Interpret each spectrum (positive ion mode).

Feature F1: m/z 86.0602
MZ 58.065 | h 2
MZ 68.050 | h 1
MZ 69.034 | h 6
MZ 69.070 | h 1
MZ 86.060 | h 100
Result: The ion is C4H8NO+. Possibly formed in the source. RT 2.3 min.
Annotated peaks: 58.065 = C3H8N+ (CO lost); 68.050 = C4H6N+ (H2O lost); 69.034 = C4H5O+ (NH3 lost); 86.060 = C4H8NO+ (precursor)

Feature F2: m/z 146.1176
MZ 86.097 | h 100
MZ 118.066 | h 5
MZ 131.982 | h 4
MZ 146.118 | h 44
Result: The ion is C7H16NO2+. RT 2.3 min.
Annotated peaks: 86.097 = C5H12N+ (C2H4O2 lost); 146.118 = C7H16NO2+ (precursor)

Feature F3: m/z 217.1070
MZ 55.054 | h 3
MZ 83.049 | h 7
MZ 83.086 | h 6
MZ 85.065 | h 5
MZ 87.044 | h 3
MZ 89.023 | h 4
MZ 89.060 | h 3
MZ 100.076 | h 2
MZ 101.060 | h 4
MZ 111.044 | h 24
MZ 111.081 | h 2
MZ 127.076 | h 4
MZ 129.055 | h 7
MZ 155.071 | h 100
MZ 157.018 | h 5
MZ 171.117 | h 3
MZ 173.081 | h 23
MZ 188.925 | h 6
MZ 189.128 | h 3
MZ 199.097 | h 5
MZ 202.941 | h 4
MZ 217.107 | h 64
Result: The ion is C10H17O5+. RT 2.4 min.
Annotated peaks: 83.049 = C5H7O+; 83.086 = C6H11+; 85.065 = C5H9O+; 101.060 = C5H9O2+; 111.044 = C6H7O2+; 129.055 = C6H9O3+ (C4H8O2 lost); 155.071 = C8H11O3+ (C2H6O2 lost); 173.081 = C8H13O4+ (C2H4O lost); 199.097 = C10H15O4+ (H2O lost); 217.107 = C10H17O5+ (precursor)

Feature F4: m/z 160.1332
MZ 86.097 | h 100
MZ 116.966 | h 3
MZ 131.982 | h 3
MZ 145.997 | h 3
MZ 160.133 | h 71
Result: The ion is C8H18NO2+. RT 2.4 min.
Annotated peaks: 86.097 = C5H12N+ (C3H6O2 lost); 160.133 = C8H18NO2+ (precursor)

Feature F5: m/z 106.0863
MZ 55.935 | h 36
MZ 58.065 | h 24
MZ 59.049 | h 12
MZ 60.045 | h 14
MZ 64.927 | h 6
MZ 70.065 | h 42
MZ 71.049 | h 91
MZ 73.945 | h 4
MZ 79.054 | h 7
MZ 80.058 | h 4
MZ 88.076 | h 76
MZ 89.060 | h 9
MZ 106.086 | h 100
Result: Ion C4H12NO2+, likely [M+H]+ of C4H11NO2; structure open. RT 2.5 min.
Annotated peaks: 58.065 = C3H8N+ (CH4O2 lost); 59.049 = C3H7O+ (CH5NO lost); 60.045 = C2H6NO+ (C2H6O lost); 70.065 = C4H8N+ (2 H2O lost); 71.049 = C4H7O+ (H2O + NH3 lost); 88.076 = C4H10NO+ (H2O lost); 89.060 = C4H9O2+ (NH3 lost); 106.086 = C4H12NO2+ (precursor)
Possible structures for C4H11NO2 [M+H]+ (probability): 2-aminobutane-1,4-diol, NC(CO)CCO, p=0.10; 2-Amino-2-methyl-1,3-propanediol, CC(N)(CO)CO, p=0.10; 3-aminobutane-1,2-diol, CC(N)C(O)CO, p=0.05; Threoninol, CC(O)C(N)CO, p=0.04; 2-aminobutane-1,1-diol, CCC(N)C(O)O, p=0.04; something else, p=0.67

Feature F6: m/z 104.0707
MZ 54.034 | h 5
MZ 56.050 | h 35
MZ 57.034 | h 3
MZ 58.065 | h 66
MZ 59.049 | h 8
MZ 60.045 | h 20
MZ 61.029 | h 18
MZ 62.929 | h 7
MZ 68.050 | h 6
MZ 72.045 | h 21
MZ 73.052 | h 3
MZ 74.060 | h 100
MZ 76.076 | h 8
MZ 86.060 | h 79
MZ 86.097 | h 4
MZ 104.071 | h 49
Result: Ion C4H10NO2+, likely [M+H]+ of C4H9NO2; structure open. RT 2.5 min.
Annotated peaks: 54.034 = C3H4N+ (CH6O2 lost); 56.050 = C3H6N+ (CH4O2 lost); 58.065 = C3H8N+ (CH2O2 lost); 59.049 = C3H7O+ (CH3NO lost); 60.045 = C2H6NO+ (C2H4O lost); 61.029 = C2H5O2+ (C2H5N lost); 68.050 = C4H6N+ (2 H2O lost); 72.045 = C3H6NO+ (CH4O lost); 74.060 = C3H8NO+ (CH2O lost); 76.076 = C3H10NO+ (CO lost); 86.060 = C4H8NO+ (H2O lost); 104.071 = C4H10NO2+ (precursor)
Possible structures for C4H9NO2 [M+H]+ (probability): [3-(hydroxymethyl)aziridin-2-yl]methanol, OCC1NC1CO, p=0.07; 2-(2-hydroxyethylamino)acetaldehyde, O=CCNCCO, p=0.05; something else, p=0.88

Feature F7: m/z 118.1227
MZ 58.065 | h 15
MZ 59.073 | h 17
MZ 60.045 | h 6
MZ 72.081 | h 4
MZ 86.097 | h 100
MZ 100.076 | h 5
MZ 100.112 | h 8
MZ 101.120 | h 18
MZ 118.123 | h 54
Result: The ion is C6H16NO+. RT 2.5 min.
Annotated peaks: 58.065 = C3H8N+ (C3H8O lost); 60.045 = C2H6NO+ (C4H10 lost); 86.097 = C5H12N+ (CH4O lost); 100.112 = C6H14N+ (H2O lost); 118.123 = C6H16NO+ (precursor)
Possible structures for C6H15NO [M+H]+ (probability): N,N-diethylethanamine oxide, CC[N+]([O-])(CC)CC, p=0.11; something else, p=0.89

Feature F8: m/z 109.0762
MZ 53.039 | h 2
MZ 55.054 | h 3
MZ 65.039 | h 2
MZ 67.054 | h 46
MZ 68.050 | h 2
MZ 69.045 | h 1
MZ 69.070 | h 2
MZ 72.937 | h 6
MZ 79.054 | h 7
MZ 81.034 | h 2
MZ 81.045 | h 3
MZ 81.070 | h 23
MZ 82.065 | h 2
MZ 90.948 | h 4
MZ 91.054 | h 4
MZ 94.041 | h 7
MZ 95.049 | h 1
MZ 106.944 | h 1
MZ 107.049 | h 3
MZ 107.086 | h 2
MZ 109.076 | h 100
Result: Ion C6H9N2+, likely [M+H]+ of C6H8N2; structure open. RT 3.2 min.
Annotated peaks: 53.039 = C4H5+ (C2H4N2 lost); 55.054 = C4H7+ (C2H2N2 lost); 67.054 = C5H7+ (CH2N2 lost); 69.070 = C5H9+ (CN2 lost); 81.045 = C4H5N2+ (C2H4 lost); 109.076 = C6H9N2+ (precursor)
Possible structures for C6H8N2 [M+H]+ (probability): 2,5-dimethylpyrazine, Cc1cnc(C)cn1, p=0.35; 2,6-dimethylpyrazine, Cc1cncc(C)n1, p=0.15; 2,3-dimethylpyrazine, Cc1nccnc1C, p=0.07; something else, p=0.43

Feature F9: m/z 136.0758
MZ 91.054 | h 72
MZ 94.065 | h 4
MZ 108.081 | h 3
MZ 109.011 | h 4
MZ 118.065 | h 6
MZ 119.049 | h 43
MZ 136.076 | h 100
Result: The ion is C8H10NO+. Possibly formed in the source. RT 3.2 min.
Annotated peaks: 91.054 = C7H7+ (CH3NO lost); 94.065 = C6H8N+ (C2H2O lost); 108.081 = C7H10N+ (CO lost); 118.065 = C8H8N+ (H2O lost); 119.049 = C8H7O+ (NH3 lost); 136.076 = C8H10NO+ (precursor)

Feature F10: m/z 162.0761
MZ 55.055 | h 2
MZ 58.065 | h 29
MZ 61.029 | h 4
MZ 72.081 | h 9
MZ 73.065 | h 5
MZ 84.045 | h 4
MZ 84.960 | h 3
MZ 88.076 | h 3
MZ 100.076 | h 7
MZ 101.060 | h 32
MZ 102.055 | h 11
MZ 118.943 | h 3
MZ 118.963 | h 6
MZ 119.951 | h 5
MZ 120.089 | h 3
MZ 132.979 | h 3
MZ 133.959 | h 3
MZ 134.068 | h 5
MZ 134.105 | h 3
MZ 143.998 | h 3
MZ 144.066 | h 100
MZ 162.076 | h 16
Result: Ion C6H12NO4+, likely [M+H]+ of C6H11NO4; structure open. RT 3.2 min.
Annotated peaks: 58.065 = C3H8N+; 72.081 = C4H10N+ (C2H2O4 lost); 73.065 = C4H9O+ (C2H3NO3 lost); 84.045 = C4H6NO+ (C2H6O3 lost); 100.076 = C5H10NO+ (CH2O3 lost); 101.060 = C5H9O2+ (CH3NO2 lost); 102.055 = C4H8NO2+ (C2H4O2 lost); 144.066 = C6H10NO3+ (H2O lost); 162.076 = C6H12NO4+ (precursor)

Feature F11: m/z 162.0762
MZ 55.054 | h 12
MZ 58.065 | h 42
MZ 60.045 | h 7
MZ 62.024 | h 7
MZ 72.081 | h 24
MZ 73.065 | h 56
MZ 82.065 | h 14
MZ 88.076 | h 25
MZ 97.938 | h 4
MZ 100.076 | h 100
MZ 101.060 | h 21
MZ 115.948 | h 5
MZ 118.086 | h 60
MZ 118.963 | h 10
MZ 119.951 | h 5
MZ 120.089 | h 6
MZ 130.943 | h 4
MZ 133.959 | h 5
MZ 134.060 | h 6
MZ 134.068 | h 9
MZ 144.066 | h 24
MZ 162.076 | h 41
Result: The ion is C6H12NO4+. RT 4.0 min.
Annotated peaks: 55.054 = C4H7+; 58.065 = C3H8N+; 60.045 = C2H6NO+; 62.024 = CH4NO2+; 72.081 = C4H10N+ (C2H2O4 lost); 73.065 = C4H9O+ (C2H3NO3 lost); 82.065 = C5H8N+ (CH4O4 lost); 88.076 = C4H10NO+ (C2H2O3 lost); 100.076 = C5H10NO+ (CH2O3 lost); 101.060 = C5H9O2+ (CH3NO2 lost); 118.086 = C5H12NO2+ (CO2 lost); 144.066 = C6H10NO3+ (H2O lost); 162.076 = C6H12NO4+ (precursor)

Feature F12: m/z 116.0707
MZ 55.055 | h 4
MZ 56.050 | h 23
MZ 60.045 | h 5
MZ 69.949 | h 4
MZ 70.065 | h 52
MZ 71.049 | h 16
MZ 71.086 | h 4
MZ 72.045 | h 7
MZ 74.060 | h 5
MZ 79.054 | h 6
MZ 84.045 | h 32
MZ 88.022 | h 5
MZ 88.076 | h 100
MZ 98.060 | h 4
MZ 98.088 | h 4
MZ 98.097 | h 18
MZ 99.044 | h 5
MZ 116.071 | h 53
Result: Level 3: related to the [M+H-H2O]+ ion of 5-aminolevulinic acid, NCC(=O)CCC(=O)O, with +H2 (+2.0157 Da). Ion formula C5H10NO2+. The formula is firmer than the structure. RT 4.1 min.
Annotated peaks: 55.055 = C4H7+ (CH3NO2 lost); 56.050 = C3H6N+ (C2H4O2 lost); 60.045 = C2H6NO+ (C3H4O lost); 70.065 = C4H8N+ (CH2O2 lost); 71.049 = C4H7O+ (CH3NO lost); 72.045 = C3H6NO+ (C2H4O lost); 74.060 = C3H8NO+ (C2H2O lost); 84.045 = C4H6NO+ (CH4O lost); 88.076 = C4H10NO+ (CO lost); 98.060 = C5H8NO+ (H2O lost); 99.044 = C5H7O2+ (NH3 lost); 116.071 = C5H10NO2+ (precursor)

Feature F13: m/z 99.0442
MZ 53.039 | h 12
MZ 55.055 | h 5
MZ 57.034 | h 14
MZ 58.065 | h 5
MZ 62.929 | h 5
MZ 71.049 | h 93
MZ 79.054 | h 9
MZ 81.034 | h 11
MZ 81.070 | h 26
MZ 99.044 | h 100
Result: The ion is C5H7O2+. RT 4.5 min.
Annotated peaks: 53.039 = C4H5+ (CH2O2 lost); 55.055 = C4H7+ (CO2 lost); 57.034 = C3H5O+ (C2H2O lost); 71.049 = C4H7O+ (CO lost); 81.034 = C5H5O+ (H2O lost); 99.044 = C5H7O2+ (precursor)

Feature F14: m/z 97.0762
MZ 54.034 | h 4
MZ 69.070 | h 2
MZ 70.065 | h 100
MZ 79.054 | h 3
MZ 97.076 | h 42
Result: Ion C5H9N2+, likely [M+H]+ of C5H8N2; structure open. RT 5.1 min.
Annotated peaks: 70.065 = C4H8N+ (HCN lost); 97.076 = C5H9N2+ (precursor)
Possible structures for C5H8N2 [M+H]+ (probability): pyrrolidine-2-carbonitrile, N#CC1CCCN1, p=0.30; something else, p=0.70

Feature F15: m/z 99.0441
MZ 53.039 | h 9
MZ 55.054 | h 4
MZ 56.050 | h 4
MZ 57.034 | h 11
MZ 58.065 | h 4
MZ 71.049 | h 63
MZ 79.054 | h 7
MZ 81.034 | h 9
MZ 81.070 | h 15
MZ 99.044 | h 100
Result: The ion is C5H7O2+. RT 5.2 min.
Annotated peaks: 53.039 = C4H5+ (CH2O2 lost); 55.054 = C4H7+ (CO2 lost); 57.034 = C3H5O+ (C2H2O lost); 71.049 = C4H7O+ (CO lost); 81.034 = C5H5O+ (H2O lost); 99.044 = C5H7O2+ (precursor)

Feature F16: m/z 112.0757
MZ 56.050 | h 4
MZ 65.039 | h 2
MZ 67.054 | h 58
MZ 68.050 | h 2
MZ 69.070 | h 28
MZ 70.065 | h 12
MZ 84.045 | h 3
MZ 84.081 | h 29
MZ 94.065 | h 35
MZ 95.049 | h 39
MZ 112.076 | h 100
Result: The ion is C6H10NO+. RT 5.2 min.
Annotated peaks: 56.050 = C3H6N+ (C3H4O lost); 67.054 = C5H7+ (CH3NO lost); 68.050 = C4H6N+ (C2H4O lost); 69.070 = C5H9+ (HNCO lost); 70.065 = C4H8N+ (C2H2O lost); 84.045 = C4H6NO+ (C2H4 lost); 84.081 = C5H10N+ (CO lost); 94.065 = C6H8N+ (H2O lost); 95.049 = C6H7O+ (NH3 lost); 112.076 = C6H10NO+ (precursor)

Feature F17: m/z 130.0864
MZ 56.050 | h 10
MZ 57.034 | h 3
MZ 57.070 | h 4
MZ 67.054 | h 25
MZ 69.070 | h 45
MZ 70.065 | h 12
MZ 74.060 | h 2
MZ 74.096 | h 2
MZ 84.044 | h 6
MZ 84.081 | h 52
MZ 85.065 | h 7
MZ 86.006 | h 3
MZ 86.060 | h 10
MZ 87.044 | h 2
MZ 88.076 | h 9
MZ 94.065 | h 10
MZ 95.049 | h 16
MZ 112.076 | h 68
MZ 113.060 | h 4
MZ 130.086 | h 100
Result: The ion is C6H12NO2+. RT 5.2 min.
Annotated peaks: 56.050 = C3H6N+ (C3H6O2 lost); 57.034 = C3H5O+ (C3H7NO lost); 57.070 = C4H9+ (C2H3NO2 lost); 67.054 = C5H7+ (CH5NO2 lost); 69.070 = C5H9+ (CH3NO2 lost); 70.065 = C4H8N+ (C2H4O2 lost); 84.044 = C4H6NO+ (C2H6O lost); 84.081 = C5H10N+ (CH2O2 lost); 85.065 = C5H9O+ (CH3NO lost); 86.060 = C4H8NO+ (C2H4O lost); 88.076 = C4H10NO+ (C2H2O lost); 94.065 = C6H8N+ (2 H2O lost); 95.049 = C6H7O+ (H2O + NH3 lost); 112.076 = C6H10NO+ (H2O lost); 113.060 = C6H9O2+ (NH3 lost); 130.086 = C6H12NO2+ (precursor)

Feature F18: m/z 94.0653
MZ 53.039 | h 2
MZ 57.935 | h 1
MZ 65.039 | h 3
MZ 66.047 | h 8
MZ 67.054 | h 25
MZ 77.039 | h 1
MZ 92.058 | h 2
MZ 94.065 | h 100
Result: The ion is C6H8N+. RT 5.2 min.
Annotated peaks: 53.039 = C4H5+ (C2H3N lost); 65.039 = C5H5+ (CH3N lost); 67.054 = C5H7+ (HCN lost); 77.039 = C6H5+ (NH3 lost); 94.065 = C6H8N+ (precursor)

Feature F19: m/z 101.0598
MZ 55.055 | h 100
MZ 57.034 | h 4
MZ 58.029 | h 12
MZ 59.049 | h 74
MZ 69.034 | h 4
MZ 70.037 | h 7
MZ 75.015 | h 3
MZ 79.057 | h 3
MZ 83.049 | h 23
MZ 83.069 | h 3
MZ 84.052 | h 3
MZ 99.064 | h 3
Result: Ion C5H9O2+, likely [M+H]+ of C5H8O2; structure open. RT 5.3 min.
Annotated peaks: 55.055 = C4H7+ (CH2O2 lost); 59.049 = C3H7O+ (C2H2O lost); 83.049 = C5H7O+ (H2O lost)
Possible structures for C5H8O2 [M+H]+ (probability): 5-valerolactone, O=C1CCCCO1, p=0.13; Gamma-Valerolactone, CC1CCC(=O)O1, p=0.07; Glutaraldehyde, O=CCCCC=O, p=0.05; Acetylacetone, CC(=O)CC(C)=O, p=0.04; something else, p=0.71

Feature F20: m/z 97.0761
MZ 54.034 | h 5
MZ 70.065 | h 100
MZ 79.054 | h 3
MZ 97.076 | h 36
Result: Ion C5H9N2+, likely [M+H]+ of C5H8N2; structure open. RT 5.6 min.
Annotated peaks: 54.034 = C3H4N+ (C2H5N lost); 70.065 = C4H8N+ (HCN lost); 97.076 = C5H9N2+ (precursor)
Possible structures for C5H8N2 [M+H]+ (probability): pyrrolidine-2-carbonitrile, N#CC1CCCN1, p=0.30; something else, p=0.70

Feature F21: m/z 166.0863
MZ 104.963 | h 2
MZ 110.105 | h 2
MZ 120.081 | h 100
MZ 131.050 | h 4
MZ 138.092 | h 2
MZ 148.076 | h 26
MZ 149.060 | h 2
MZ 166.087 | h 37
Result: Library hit: Phenylalanine; C9H11NO2; [M+H]+; NC(Cc1ccccc1)C(=O)O. Ambiguous: Atrolactamide (CC(O)(C(N)=O)c1ccccc1) fits too. RT 6.2 min.
Annotated peaks: 120.081 = C8H10N+ (CH2O2 lost); 131.050 = C9H7O+ (H2O + NH3 lost); 149.060 = C9H9O2+ (NH3 lost); 166.087 = C9H12NO2+ (precursor)

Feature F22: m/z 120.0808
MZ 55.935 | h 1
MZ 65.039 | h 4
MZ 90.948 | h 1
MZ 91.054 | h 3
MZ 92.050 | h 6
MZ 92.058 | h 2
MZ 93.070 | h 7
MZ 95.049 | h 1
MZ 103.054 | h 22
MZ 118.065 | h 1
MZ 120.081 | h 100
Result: The ion is C8H10N+. Possibly formed in the source. RT 6.2 min.
Annotated peaks: 65.039 = C5H5+ (C3H5N lost); 91.054 = C7H7+ (CH3N lost); 92.050 = C6H6N+ (C2H4 lost); 93.070 = C7H9+ (HCN lost); 103.054 = C8H7+ (NH3 lost); 120.081 = C8H10N+ (precursor)

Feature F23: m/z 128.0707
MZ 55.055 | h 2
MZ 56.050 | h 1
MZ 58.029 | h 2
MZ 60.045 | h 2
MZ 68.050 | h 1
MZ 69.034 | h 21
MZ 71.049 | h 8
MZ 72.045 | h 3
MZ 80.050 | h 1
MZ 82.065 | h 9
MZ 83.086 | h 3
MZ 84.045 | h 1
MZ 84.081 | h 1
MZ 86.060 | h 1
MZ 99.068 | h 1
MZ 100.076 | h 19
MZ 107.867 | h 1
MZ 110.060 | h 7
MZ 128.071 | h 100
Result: Ion C6H10NO2+, likely [M+H]+ of C6H9NO2; structure open. RT 6.9 min.
Annotated peaks: 55.055 = C4H7+ (C2H3NO2 lost); 58.029 = C2H4NO+ (C4H6O lost); 60.045 = C2H6NO+ (C4H4O lost); 69.034 = C4H5O+ (C2H5NO lost); 71.049 = C4H7O+ (C2H3NO lost); 72.045 = C3H6NO+ (C3H4O lost); 82.065 = C5H8N+ (CH2O2 lost); 84.045 = C4H6NO+ (C2H4O lost); 100.076 = C5H10NO+ (CO lost); 110.060 = C6H8NO+ (H2O lost); 128.071 = C6H10NO2+ (precursor)

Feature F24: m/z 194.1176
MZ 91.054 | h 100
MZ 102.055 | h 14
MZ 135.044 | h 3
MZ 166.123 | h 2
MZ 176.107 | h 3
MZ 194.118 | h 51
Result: The ion is C11H16NO2+. RT 7.0 min.
Annotated peaks: 91.054 = C7H7+; 102.055 = C4H8NO2+ (C7H8 lost); 194.118 = C11H16NO2+ (precursor)

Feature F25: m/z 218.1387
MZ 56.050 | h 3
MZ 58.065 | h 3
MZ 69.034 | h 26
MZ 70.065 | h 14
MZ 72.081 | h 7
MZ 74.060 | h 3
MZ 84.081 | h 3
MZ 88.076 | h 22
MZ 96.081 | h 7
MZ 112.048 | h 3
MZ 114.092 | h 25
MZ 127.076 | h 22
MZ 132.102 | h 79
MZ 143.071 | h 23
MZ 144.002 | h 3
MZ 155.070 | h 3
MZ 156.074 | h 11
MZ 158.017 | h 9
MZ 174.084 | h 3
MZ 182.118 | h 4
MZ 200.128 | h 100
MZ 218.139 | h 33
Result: The ion is C10H20NO4+. RT 8.1 min.
Annotated peaks: 69.034 = C4H5O+; 70.065 = C4H8N+; 72.081 = C4H10N+; 88.076 = C4H10NO+; 96.081 = C6H10N+; 114.092 = C6H12NO+; 127.076 = C7H11O2+ (C3H9NO2 lost); 132.102 = C6H14NO2+ (C4H6O2 lost); 143.071 = C7H11O3+ (C3H9NO lost); 200.128 = C10H18NO3+ (H2O lost); 218.139 = C10H20NO4+ (precursor)

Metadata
Mass spectrometer: Q Exactive HF
Study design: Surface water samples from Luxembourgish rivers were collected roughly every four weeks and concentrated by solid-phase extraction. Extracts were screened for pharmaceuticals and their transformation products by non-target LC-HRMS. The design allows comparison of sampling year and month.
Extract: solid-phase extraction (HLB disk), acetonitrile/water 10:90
Method: LC-HRMS Q Exactive HF, positive mode
Material: river surface water
Setting: river, Luxembourg monitoring
Study: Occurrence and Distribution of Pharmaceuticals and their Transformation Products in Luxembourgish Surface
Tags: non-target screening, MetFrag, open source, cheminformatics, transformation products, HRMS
